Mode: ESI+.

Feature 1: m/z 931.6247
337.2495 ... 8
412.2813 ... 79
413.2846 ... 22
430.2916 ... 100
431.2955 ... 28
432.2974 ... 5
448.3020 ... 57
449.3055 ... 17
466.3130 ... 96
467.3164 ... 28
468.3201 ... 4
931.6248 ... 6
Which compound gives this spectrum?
The ion is C52H87N2O12+. Likely class: Steroids and steroid derivatives. Estimated probability 1.00. Eluted at 4.9 min.
Fragment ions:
- 931.6248: precursor
- 466.3130: C33H40NO+
- 448.3020: C33H38N+
- 412.2813: C23H40O6+•
- 337.2495: C19H33N2O3+

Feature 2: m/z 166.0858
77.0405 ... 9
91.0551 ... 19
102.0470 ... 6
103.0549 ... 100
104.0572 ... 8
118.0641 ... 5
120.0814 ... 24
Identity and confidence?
C9H11NO2, [M+H]+: Phenylalanine or an isomer (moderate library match). NC(Cc1ccccc1)C(=O)O. Compound class: Carboxylic acids and derivatives. Eluted at 1.0 min.
Fragment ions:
- 120.0814: C8H10N+ (CH2O2 lost)
- 103.0549: C8H7+ (CH5NO2 lost)
- 91.0551: C7H7+ (C2H5NO2 lost)

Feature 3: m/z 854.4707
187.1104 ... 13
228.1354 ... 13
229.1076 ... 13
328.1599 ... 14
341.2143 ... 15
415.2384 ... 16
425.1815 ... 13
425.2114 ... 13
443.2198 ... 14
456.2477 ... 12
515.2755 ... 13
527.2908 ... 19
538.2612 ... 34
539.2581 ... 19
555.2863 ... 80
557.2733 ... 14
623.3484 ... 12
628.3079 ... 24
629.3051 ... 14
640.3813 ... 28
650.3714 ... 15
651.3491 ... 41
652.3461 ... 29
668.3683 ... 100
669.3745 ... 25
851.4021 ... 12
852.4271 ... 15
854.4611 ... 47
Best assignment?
No annotation. Eluted at 3.5 min.

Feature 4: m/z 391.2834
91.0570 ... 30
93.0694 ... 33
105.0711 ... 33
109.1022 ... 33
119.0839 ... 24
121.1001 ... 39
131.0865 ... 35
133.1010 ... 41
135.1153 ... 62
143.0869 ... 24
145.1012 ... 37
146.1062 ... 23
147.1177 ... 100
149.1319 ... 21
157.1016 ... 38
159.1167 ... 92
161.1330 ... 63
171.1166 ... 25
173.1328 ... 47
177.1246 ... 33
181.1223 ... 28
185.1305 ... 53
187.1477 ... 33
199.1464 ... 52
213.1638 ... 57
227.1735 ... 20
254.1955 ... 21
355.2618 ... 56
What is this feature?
The ion is C24H39O4+. Likely class: Steroids and steroid derivatives. Estimated probability 1.00. Eluted at 5.0 min.
Fragment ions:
- 355.2618: C24H35O2+ (2 H2O lost)
- 213.1638: C16H21+ (C8H18O4 lost)
- 187.1477: C14H19+
- 181.1223: C11H17O2+
- 173.1328: C13H17+
- 171.1166: C13H15+
- 161.1330: C12H17+
- 159.1167: C12H15+
- 157.1016: C12H13+
- 149.1319: C11H17+
- 147.1177: C11H15+
- 145.1012: C11H13+
- 133.1010: C10H13+
- 131.0865: C10H11+
- 109.1022: C8H13+
- 93.0694: C7H9+

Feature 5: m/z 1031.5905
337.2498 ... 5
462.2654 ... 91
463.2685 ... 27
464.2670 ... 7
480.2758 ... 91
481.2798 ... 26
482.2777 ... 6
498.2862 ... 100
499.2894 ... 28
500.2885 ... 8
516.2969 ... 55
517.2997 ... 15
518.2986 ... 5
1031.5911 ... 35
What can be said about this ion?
The ion is C52H91N2O14S2+. Likely class: Steroids and steroid derivatives. Estimated probability 1.00. Eluted at 4.6 min.
Fragment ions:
- 1031.5911: precursor
- 337.2498: C19H33N2O3+

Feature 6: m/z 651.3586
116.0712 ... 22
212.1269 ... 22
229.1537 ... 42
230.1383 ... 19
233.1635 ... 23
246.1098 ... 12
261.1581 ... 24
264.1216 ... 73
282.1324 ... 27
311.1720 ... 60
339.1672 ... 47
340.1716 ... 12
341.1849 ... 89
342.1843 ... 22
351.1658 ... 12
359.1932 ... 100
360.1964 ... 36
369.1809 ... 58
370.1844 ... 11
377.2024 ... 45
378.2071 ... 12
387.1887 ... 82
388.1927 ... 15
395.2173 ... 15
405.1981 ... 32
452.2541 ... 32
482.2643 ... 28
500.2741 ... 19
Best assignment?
C32H51N4O10+; most likely C32H50N4O10 as [M+H]+. No structure assigned. Likely class: Carboxylic acids and derivatives. Estimated probability 0.94. Eluted at 4.2 min.
Candidates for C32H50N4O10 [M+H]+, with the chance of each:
- CC(C)CC(NC(=O)C(Cc1ccccc1)NCC(=O)C(O)C(O)C(O)CO)C(=O)NC(CC(C)C)C(=O)N1CCCC1C(=O)O (in silico): 0.18
- something else: 0.82
Fragment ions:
- 500.2741: C27H38N3O6+ (C5H13NO4 lost)
- 405.1981: C16H29N4O8+
- 395.2173: C20H31N2O6+
- 387.1887: C16H27N4O7+
- 377.2024: C15H29N4O7+
- 369.1809: C21H25N2O4+
- 342.1843: C24H24NO+
- 341.1849: C20H25N2O3+
- 339.1672: C15H23N4O5+
- 230.1383: C11H20NO4+
- 229.1537: C11H21N2O3+
- 212.1269: C9H16N4O2+•
- 116.0712: C5H10NO2+

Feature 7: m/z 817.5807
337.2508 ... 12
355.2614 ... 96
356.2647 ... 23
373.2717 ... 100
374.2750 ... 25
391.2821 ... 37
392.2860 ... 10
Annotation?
The ion is C48H81O10+. Likely class: Steroids and steroid derivatives. Estimated probability 1.00. Eluted at 5.2 min.
Fragment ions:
- 373.2717: C24H37O3+
- 355.2614: C24H35O2+
- 337.2508: C24H33O+

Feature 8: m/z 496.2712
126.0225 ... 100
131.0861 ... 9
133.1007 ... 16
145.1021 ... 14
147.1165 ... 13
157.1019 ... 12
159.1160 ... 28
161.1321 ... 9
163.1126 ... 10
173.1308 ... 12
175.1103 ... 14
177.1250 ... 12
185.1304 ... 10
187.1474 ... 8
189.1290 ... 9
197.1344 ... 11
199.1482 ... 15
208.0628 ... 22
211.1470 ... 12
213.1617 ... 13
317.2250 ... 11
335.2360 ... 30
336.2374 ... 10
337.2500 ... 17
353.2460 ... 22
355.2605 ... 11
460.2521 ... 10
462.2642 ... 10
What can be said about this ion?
The ion is C26H42NO6S+. Likely class: Steroids and steroid derivatives. Estimated probability 1.00. Eluted at 4.3 min.
Fragment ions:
- 460.2521: C26H38NO4S+ (2 H2O lost)
- 353.2460: C24H33O2+ (C2H9NO4S lost)
- 335.2360: C24H31O+ (C2H11NO5S lost)
- 317.2250: C24H29+ (C2H13NO6S lost)
- 211.1470: C16H19+
- 208.0628: C7H14NO4S+
- 199.1482: C15H19+
- 187.1474: C14H19+
- 163.1126: C11H15O+
- 161.1321: C12H17+
- 159.1160: C12H15+
- 157.1019: C12H13+
- 147.1165: C11H15+
- 145.1021: C11H13+
- 133.1007: C10H13+
- 131.0861: C10H11+
- 126.0225: C2H8NO3S+

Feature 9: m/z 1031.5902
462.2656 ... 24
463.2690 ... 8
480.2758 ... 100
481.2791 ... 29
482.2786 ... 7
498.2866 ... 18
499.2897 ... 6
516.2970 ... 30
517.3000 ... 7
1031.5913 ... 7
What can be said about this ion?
The ion is C52H91N2O14S2+. Likely class: Steroids and steroid derivatives. Estimated probability 1.00. Eluted at 4.0 min.

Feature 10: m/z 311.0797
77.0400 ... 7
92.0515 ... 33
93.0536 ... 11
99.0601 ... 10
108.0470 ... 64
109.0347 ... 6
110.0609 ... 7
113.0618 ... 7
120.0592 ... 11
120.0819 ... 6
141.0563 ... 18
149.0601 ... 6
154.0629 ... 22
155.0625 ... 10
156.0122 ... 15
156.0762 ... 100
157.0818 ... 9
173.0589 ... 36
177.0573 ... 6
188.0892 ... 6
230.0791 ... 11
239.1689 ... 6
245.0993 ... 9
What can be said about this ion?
[M+H]+ of C12H14N4O4S. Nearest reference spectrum Sulfadimethoxine, COc1cc(NS(=O)(=O)c2ccc(N)cc2)nc(OC)n1; the fit is partial, so an isomer is as likely. (Benzenoids / Benzene and substituted derivatives). Eluted at 4.3 min.
Fragment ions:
- 230.0791: C11H10N4O2+•
- 156.0762: C6H10N3O2+ (C6H5NO2S lost)
- 156.0122: C6H6NO2S+ (C6H9N3O2 lost)
- 154.0629: C8H10O3+•
- 110.0609: C6H8NO+
- 108.0470: C3H10NOS+

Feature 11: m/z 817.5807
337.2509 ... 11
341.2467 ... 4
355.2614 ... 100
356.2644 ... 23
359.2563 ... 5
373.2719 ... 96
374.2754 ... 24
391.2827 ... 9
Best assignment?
The ion is C48H81O10+. Likely class: Steroids and steroid derivatives. Estimated probability 1.00. Eluted at 5.0 min.
Fragment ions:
- 391.2827: C24H39O4+
- 373.2719: C24H37O3+
- 359.2563: C23H35O3+
- 355.2614: C24H35O2+
- 341.2467: C23H33O2+
- 337.2509: C24H33O+

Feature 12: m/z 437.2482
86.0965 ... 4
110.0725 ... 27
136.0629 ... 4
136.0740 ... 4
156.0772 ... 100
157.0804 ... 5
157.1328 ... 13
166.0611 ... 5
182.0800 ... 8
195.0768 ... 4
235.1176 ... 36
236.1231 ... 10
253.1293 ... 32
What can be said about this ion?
C20H33N6O5+; most likely C20H32N6O5 as [M+H]+. No structure assigned. Likely class: Polypeptides. Estimated probability 0.94. Eluted at 2.0 min.
Candidates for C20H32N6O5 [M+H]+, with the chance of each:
- CCC(C)C(NC(=O)C(C)N)C(=O)N1CCCC1C(=O)NC(Cc1cnc[nH]1)C(=O)O (in silico): 0.11
- CC(C)CC(NC(=O)C(C)N)C(=O)N1CCCC1C(=O)NC(Cc1cnc[nH]1)C(=O)O (in silico): 0.07
- something else: 0.82
Fragment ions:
- 253.1293: C11H17N4O3+ (C9H16N2O2 lost)
- 195.0768: C9H11N2O3+
- 166.0611: C7H8N3O2+
- 157.1328: C8H17N2O+
- 156.0772: C6H10N3O2+
- 86.0965: C5H12N+

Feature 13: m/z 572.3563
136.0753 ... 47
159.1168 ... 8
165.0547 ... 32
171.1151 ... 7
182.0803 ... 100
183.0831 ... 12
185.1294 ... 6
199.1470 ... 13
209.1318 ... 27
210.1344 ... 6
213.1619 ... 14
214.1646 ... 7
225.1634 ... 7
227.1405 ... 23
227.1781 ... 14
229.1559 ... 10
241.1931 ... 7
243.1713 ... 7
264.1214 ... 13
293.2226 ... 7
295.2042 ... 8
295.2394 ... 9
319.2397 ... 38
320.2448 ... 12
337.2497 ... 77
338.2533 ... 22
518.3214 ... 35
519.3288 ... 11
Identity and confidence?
Putatively Tyr-CA (C33H49NO7, [M+H]+): C12CCC(C(C)CCC(=O)NC(Cc3ccc(O)cc3)C(=O)O)C1(C)C(O)CC1C2C(O)CC2CC(O)CCC21C. Eluted at 5.2 min.
Fragment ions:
- 295.2042: C21H27O+
- 225.1634: C17H21+
- 209.1318: C16H17+
- 182.0803: C9H12NO3+ (piece *NC(Cc1ccc(O)cc1)C(=O)O)
- 165.0547: C9H9O3+ (piece *C(Cc1ccc(O)cc1)C(=O)O)
- 159.1168: C12H15+
- 136.0753: C8H10NO+ tyrosine immonium

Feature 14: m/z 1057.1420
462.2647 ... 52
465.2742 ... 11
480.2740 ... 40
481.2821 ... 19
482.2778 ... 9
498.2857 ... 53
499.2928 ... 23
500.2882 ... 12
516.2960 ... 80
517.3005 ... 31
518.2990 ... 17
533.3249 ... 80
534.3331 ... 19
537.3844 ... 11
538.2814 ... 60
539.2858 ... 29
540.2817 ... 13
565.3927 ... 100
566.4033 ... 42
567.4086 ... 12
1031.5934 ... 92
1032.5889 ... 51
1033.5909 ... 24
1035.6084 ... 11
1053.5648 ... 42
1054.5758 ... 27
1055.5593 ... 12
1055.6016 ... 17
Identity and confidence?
No confident match or formula. Eluted at 4.7 min.

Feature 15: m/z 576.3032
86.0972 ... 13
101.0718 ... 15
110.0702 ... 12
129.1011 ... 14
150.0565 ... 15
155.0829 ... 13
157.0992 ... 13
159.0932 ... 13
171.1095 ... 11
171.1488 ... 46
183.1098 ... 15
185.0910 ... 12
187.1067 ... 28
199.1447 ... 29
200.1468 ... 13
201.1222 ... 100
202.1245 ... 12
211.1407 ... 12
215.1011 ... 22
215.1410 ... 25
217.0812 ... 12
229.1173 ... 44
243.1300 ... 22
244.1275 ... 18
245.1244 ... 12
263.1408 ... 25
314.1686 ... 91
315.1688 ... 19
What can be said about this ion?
C25H46N5O8S+; most likely C25H45N5O8S as [M+H]+. No structure assigned. Likely class: Carboxylic acids and derivatives. Estimated probability 0.94. Eluted at 3.7 min.
Candidates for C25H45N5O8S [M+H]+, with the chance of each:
- CSCCC(NC(=O)C(CC(C)C)NC(=O)C(CC(=O)O)NC(=O)C(NC(=O)C(N)C(C)C)C(C)C)C(=O)O (in silico): 0.09
- CCC(C)C(NC(=O)C(CC(=O)O)NC(=O)C(NC(=O)C(N)C(C)C)C(C)C)C(=O)NC(CCSC)C(=O)O (in silico): 0.05
- something else: 0.86
Fragment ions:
- 245.1244: C9H17N4O4+
- 244.1275: C16H20S+•
- 243.1300: C6H19N4O6+
- 217.0812: C8H13N2O5+
- 215.1410: C13H17N3+•
- 215.1011: C7H13N5O3+•
- 211.1407: C6H19N4O4+
- 199.1447: C10H19N2O2+
- 185.0910: C6H11N5O2+•
- 183.1098: C4H15N4O4+
- 171.1488: C9H19N2O+
- 101.0718: C4H9N2O+
- 86.0972: C5H12N+

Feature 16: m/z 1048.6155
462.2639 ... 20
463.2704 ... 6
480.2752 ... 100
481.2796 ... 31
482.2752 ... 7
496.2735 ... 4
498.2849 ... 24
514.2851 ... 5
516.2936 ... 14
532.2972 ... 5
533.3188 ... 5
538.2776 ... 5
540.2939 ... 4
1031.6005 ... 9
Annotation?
The ion is C52H94N3O14S2+. This ion alone may not settle the call. Estimated probability 0.96. Eluted at 4.1 min.

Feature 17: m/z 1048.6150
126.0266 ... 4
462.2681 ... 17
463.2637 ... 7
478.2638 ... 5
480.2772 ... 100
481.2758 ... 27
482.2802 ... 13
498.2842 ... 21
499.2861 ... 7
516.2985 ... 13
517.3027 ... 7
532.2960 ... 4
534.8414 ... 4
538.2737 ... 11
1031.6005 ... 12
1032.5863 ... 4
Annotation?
The ion is C52H94N3O14S2+. This ion alone may not settle the call. Estimated probability 0.93. Eluted at 4.1 min.
Fragment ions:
- 1032.5863: C51H90N3O14S2+ (CH4 lost)

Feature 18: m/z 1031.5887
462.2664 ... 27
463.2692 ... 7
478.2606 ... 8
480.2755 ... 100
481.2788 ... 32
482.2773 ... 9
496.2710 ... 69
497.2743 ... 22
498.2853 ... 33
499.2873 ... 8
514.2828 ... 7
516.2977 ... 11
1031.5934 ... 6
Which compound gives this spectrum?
The ion is C52H91N2O14S2+. Likely class: Steroids and steroid derivatives. Estimated probability 1.00. Eluted at 4.3 min.

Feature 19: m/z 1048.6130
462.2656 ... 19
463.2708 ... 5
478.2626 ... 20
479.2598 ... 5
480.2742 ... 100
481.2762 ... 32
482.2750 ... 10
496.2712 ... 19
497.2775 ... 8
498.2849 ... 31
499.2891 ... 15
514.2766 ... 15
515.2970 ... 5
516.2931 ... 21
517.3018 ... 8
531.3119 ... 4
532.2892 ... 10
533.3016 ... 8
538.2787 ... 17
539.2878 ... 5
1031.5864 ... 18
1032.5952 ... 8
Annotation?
The ion is C52H94N3O14S2+. This ion alone may not settle the call. Estimated probability 0.98. Eluted at 4.2 min.
Fragment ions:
- 1031.5864: C52H91N2O14S2+ (NH3 lost)

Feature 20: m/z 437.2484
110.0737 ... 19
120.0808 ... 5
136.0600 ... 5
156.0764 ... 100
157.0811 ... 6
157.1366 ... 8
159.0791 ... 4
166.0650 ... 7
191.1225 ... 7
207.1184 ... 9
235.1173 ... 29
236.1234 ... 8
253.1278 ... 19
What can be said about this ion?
C20H33N6O5+; most likely C20H32N6O5 as [M+H]+. No structure assigned. Likely class: Polypeptides. Estimated probability 0.92. Eluted at 2.0 min.
Candidates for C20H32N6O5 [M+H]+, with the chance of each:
- CCC(C)C(NC(=O)C(C)N)C(=O)N1CCCC1C(=O)NC(Cc1cnc[nH]1)C(=O)O (in silico): 0.11
- CC(C)CC(NC(=O)C(C)N)C(=O)N1CCCC1C(=O)NC(Cc1cnc[nH]1)C(=O)O (in silico): 0.07
- something else: 0.82
Fragment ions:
- 166.0650: C12H8N+
- 156.0764: C6H10N3O2+
- 136.0600: C4H10NO4+
- 120.0808: C8H10N+

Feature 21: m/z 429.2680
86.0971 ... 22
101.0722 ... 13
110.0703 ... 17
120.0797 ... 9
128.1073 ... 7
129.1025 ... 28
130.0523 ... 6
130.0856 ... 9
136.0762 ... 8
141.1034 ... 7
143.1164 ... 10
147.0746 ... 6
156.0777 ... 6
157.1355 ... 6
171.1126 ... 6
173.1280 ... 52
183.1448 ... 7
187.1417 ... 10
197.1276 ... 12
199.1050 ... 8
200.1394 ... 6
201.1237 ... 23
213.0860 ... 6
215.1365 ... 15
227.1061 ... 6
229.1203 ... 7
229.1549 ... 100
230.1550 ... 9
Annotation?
C20H37N4O6+; most likely C20H36N4O6 as [M+H]+. No structure assigned. Estimated probability 0.95. Eluted at 3.2 min.
Fragment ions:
- 230.1550: C15H20NO+ (C5H17N3O5 lost)
- 229.1549: C11H21N2O3+
- 227.1061: C15H15O2+
- 213.0860: C9H13N2O4+
- 201.1237: C9H17N2O3+
- 200.1394: C9H18N3O2+
- 197.1276: C10H17N2O2+
- 173.1280: C8H17N2O2+
- 171.1126: C8H15N2O2+
- 156.0777: C6H10N3O2+
- 136.0762: C8H10NO+
- 130.0856: C6H12NO2+
- 129.1025: C6H13N2O+
- 128.1073: C7H14NO+
- 86.0971: C5H12N+

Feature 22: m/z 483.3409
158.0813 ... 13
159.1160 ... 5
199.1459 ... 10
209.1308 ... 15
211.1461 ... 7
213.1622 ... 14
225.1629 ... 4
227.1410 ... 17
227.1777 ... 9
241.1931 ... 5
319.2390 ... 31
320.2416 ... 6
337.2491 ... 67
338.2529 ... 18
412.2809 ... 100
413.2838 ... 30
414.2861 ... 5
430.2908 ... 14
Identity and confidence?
C26H43NO6, seen as [M+NH4]+. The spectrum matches glycocholic acid, CC(CCC(=O)NCC(=O)O)C1CCC2C3C(O)CC4CC(O)CCC4(C)C3CC(O)C12C (MSI level 2). Compound class: Steroids and steroid derivatives. Eluted at 5.0 min.
Fragment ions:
- 412.2809: C23H40O6+•
- 337.2491: C19H33N2O3+ (C7H14O3 lost)
- 319.2390: C19H31N2O2+ (C7H16O4 lost)
- 225.1629: C17H21+
- 159.1160: C12H15+
- 158.0813: C7H12NO3+ (piece *C(C)CCC(=O)NCC(=O)O)

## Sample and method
Sample origin: Mus musculus
MS platform: maXis 4G
Preparation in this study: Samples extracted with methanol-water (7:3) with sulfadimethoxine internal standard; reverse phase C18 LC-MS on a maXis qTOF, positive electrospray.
Run details: treatment: glycocholic acid gavage; material: jejunum; extract: methanol-water (7:3)
Project: Bile acids gavage experiment
Keywords: bile acids, mice
